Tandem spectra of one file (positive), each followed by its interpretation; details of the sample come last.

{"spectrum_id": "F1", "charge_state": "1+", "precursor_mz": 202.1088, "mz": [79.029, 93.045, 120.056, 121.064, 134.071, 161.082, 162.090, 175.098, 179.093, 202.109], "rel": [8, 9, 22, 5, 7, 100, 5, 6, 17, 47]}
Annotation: Ion formula C10H12N5+; adduct and structure open. Eluted at 12.3 min.
Fragment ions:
- 79.029 = C4H3N2+
- 93.045 = C5H5N2+
- 120.056 = C6H6N3+ (loss of C4H6N2)
- 134.071 = C7H8N3+ (loss of C3H4N2)
- 161.082 = C8H9N4+ (loss of C2H3N)
- 175.098 = C9H11N4+ (loss of HCN)
- 202.109 = C10H12N5+ (precursor)

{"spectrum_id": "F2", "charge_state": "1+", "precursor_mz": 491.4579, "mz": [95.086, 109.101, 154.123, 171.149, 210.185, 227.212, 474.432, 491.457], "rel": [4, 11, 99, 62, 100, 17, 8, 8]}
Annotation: Ion formula C31H59N2O2+; adduct and structure open. Eluted at 12.0 min.
Fragment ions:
- 95.086 = C7H11+
- 109.101 = C8H13+
- 154.123 = C9H16NO+
- 171.149 = C9H19N2O+
- 210.185 = C13H24NO+
- 227.212 = C13H27N2O+
- 474.432 = C31H56NO2+ (loss of NH3)
- 491.457 = C31H59N2O2+ (precursor)

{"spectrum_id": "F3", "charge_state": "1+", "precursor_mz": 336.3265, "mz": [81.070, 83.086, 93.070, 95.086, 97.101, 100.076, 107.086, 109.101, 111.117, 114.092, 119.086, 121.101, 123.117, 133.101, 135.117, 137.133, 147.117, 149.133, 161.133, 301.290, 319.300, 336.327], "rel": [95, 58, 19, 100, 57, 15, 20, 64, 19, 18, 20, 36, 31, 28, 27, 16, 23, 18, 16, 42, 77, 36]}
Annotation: Ion formula C22H42NO+; adduct and structure open. Eluted at 11.9 min.
Fragment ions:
- 81.070 = C6H9+
- 83.086 = C6H11+
- 93.070 = C7H9+
- 95.086 = C7H11+
- 97.101 = C7H13+
- 100.076 = C5H10NO+
- 107.086 = C8H11+
- 109.101 = C8H13+
- 111.117 = C8H15+
- 114.092 = C6H12NO+
- 119.086 = C9H11+
- 121.101 = C9H13+
- 123.117 = C9H15+
- 133.101 = C10H13+
- 135.117 = C10H15+
- 137.133 = C10H17+
- 147.117 = C11H15+
- 149.133 = C11H17+
- 161.133 = C12H17+
- 301.290 = C22H37+ (loss of H2O + NH3)
- 319.300 = C22H39O+ (loss of NH3)
- 336.327 = C22H42NO+ (precursor)

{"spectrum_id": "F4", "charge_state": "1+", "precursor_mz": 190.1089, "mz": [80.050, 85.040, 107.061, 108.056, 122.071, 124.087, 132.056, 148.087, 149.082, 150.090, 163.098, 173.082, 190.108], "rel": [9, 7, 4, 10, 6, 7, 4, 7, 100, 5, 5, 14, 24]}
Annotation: Ion formula C9H12N5+; adduct and structure open. Eluted at 12.0 min.
Fragment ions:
- 80.050 = C5H6N+
- 107.061 = C6H7N2+ (loss of C3H5N3)
- 108.056 = C5H6N3+ (loss of C4H6N2)
- 122.071 = C6H8N3+ (loss of C3H4N2)
- 124.087 = C6H10N3+ (loss of C3H2N2)
- 132.056 = C7H6N3+ (loss of C2H6N2)
- 148.087 = C8H10N3+ (loss of CH2N2)
- 149.082 = C7H9N4+ (loss of C2H3N)
- 163.098 = C8H11N4+ (loss of HCN)
- 173.082 = C9H9N4+ (loss of NH3)
- 190.108 = C9H12N5+ (precursor)

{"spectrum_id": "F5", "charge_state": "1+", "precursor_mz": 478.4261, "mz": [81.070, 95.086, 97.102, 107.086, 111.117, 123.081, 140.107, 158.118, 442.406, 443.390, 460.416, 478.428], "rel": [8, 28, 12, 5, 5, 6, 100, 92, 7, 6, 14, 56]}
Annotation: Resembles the [M+H]+ spectrum of FA 22:1 amide of gamma-aminobutyric acid (m/z 424.3785); the precursor differs by +C4H6. Ion C30H56NO3+, neutral C30H55NO3. The scaffold is a hypothesis. Eluted at 12.0 min.
Fragment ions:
- 81.070 = C6H9+
- 95.086 = C7H11+
- 97.102 = C7H13+
- 107.086 = C8H11+
- 111.117 = C8H15+
- 140.107 = C8H14NO+
- 158.118 = C8H16NO2+
- 478.428 = C30H56NO3+ (precursor)

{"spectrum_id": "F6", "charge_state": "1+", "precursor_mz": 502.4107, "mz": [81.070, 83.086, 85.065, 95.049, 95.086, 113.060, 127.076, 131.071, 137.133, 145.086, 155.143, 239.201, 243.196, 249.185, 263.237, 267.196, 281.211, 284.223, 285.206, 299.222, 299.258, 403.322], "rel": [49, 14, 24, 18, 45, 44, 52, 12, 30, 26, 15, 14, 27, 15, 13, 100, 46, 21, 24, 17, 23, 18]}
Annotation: Ion formula C28H56NO6+; adduct and structure open. Eluted at 12.3 min.
Fragment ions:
- 81.070 = C6H9+
- 83.086 = C6H11+
- 85.065 = C5H9O+
- 95.049 = C6H7O+
- 95.086 = C7H11+
- 113.060 = C6H9O2+
- 127.076 = C7H11O2+
- 131.071 = C6H11O3+
- 137.133 = C10H17+
- 145.086 = C7H13O3+
- 155.143 = C10H19O+
- 239.201 = C15H27O2+
- 243.196 = C14H27O3+
- 249.185 = C16H25O2+
- 263.237 = C18H31O+
- 267.196 = C16H27O3+
- 284.223 = C16H30NO3+
- 285.206 = C16H29O4+
- 299.222 = C17H31O4+
- 299.258 = C18H35O3+
- 403.322 = C26H43O3+ (loss of C2H13NO3)

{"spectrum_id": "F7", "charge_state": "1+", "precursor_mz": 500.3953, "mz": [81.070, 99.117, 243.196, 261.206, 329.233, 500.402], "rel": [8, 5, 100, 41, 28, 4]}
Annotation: Ion formula C28H54NO6+; adduct and structure open. Eluted at 12.3 min.
Fragment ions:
- 81.070 = C6H9+
- 99.117 = C7H15+
- 243.196 = C14H27O3+
- 261.206 = C14H29O4+
- 329.233 = C18H33O5+

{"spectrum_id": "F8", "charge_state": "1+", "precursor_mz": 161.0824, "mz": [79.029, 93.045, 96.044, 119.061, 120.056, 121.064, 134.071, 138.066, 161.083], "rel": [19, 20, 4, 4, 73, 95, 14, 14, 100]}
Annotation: Ion formula C8H9N4+; adduct and structure open. Eluted at 11.9 min.
Fragment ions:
- 79.029 = C4H3N2+ (loss of C4H6N2)
- 93.045 = C5H5N2+ (loss of C3H4N2)
- 119.061 = C7H7N2+ (loss of CH2N2)
- 120.056 = C6H6N3+ (loss of C2H3N)
- 121.064 = C6H7N3+•
- 134.071 = C7H8N3+ (loss of HCN)
- 161.083 = C8H9N4+ (precursor)

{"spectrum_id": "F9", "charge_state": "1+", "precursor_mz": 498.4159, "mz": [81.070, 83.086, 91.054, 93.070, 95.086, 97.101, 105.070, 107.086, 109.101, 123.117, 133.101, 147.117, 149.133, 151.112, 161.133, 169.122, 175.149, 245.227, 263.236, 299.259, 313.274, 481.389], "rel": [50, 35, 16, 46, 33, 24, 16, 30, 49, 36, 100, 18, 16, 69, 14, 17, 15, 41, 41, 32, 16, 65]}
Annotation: Likely formula C29H52O5 ([M+NH4]+, ion C29H56NO5+). Eluted at 12.1 min.
Fragment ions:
- 81.070 = C6H9+
- 83.086 = C6H11+
- 91.054 = C7H7+
- 93.070 = C7H9+
- 95.086 = C7H11+
- 97.101 = C7H13+
- 105.070 = C8H9+
- 107.086 = C8H11+
- 109.101 = C8H13+
- 123.117 = C9H15+
- 133.101 = C10H13+
- 147.117 = C11H15+
- 149.133 = C11H17+
- 151.112 = C10H15O+
- 161.133 = C12H17+
- 169.122 = C10H17O2+
- 175.149 = C13H19+
- 245.227 = C18H29+
- 263.236 = C18H31O+
- 299.259 = C18H35O3+
- 313.274 = C19H37O3+
- 481.389 = C29H53O5+ (loss of NH3)

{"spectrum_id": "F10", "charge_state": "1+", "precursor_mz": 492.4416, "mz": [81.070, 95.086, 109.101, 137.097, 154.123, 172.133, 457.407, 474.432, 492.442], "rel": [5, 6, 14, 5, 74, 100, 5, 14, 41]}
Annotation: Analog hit: FA 22:1 amide of gamma-aminobutyric acid | [M+H]+ | delta +68.0626 | +C5H8. Formula C31H57NO3, [M+H]+. The formula is firmer than the structure. Eluted at 12.2 min.
Fragment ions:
- 81.070 = C6H9+
- 95.086 = C7H11+
- 109.101 = C8H13+
- 154.123 = C9H16NO+
- 172.133 = C9H18NO2+
- 492.442 = C31H58NO3+ (precursor)

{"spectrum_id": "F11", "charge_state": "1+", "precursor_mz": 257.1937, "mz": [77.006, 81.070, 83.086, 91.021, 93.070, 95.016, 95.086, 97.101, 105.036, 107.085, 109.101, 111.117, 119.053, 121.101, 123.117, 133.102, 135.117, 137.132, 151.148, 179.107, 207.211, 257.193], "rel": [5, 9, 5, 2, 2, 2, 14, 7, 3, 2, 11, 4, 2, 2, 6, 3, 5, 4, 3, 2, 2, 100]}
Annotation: Ion formula C15H29OS+; adduct and structure open. Eluted at 12.1 min.
Fragment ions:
- 77.006 = C2H5OS+
- 81.070 = C6H9+
- 83.086 = C6H11+
- 91.021 = C3H7OS+
- 93.070 = C7H9+
- 95.086 = C7H11+
- 97.101 = C7H13+
- 105.036 = C4H9OS+
- 107.085 = C8H11+
- 109.101 = C8H13+
- 111.117 = C8H15+
- 119.053 = C5H11OS+
- 121.101 = C9H13+
- 123.117 = C9H15+
- 133.102 = C10H13+
- 135.117 = C10H15+
- 137.132 = C10H17+
- 151.148 = C11H19+
- 207.211 = C15H27+ (loss of H2OS)
- 257.193 = C15H29OS+ (precursor)

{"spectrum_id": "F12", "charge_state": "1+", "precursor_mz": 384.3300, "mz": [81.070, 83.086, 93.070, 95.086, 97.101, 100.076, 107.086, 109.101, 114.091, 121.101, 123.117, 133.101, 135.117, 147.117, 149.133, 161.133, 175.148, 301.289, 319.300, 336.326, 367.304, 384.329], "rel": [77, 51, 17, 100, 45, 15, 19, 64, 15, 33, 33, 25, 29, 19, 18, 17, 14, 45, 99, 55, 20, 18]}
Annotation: Likely formula C23H45NOS ([M+H]+, ion C23H46NOS+). Eluted at 12.0 min.
Fragment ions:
- 81.070 = C6H9+
- 83.086 = C6H11+
- 93.070 = C7H9+
- 95.086 = C7H11+
- 97.101 = C7H13+
- 100.076 = C5H10NO+
- 107.086 = C8H11+
- 109.101 = C8H13+
- 114.091 = C6H12NO+
- 121.101 = C9H13+
- 123.117 = C9H15+
- 133.101 = C10H13+
- 135.117 = C10H15+
- 147.117 = C11H15+
- 149.133 = C11H17+
- 161.133 = C12H17+
- 175.148 = C13H19+
- 301.289 = C22H37+ (loss of CH9NOS)
- 319.300 = C22H39O+ (loss of CH7NS)
- 336.326 = C22H42NO+ (loss of CH4S)
- 367.304 = C23H43OS+ (loss of NH3)
- 384.329 = C23H46NOS+ (precursor)

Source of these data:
Source given for the study: environmental samples
Instrument: Q Exactive
Study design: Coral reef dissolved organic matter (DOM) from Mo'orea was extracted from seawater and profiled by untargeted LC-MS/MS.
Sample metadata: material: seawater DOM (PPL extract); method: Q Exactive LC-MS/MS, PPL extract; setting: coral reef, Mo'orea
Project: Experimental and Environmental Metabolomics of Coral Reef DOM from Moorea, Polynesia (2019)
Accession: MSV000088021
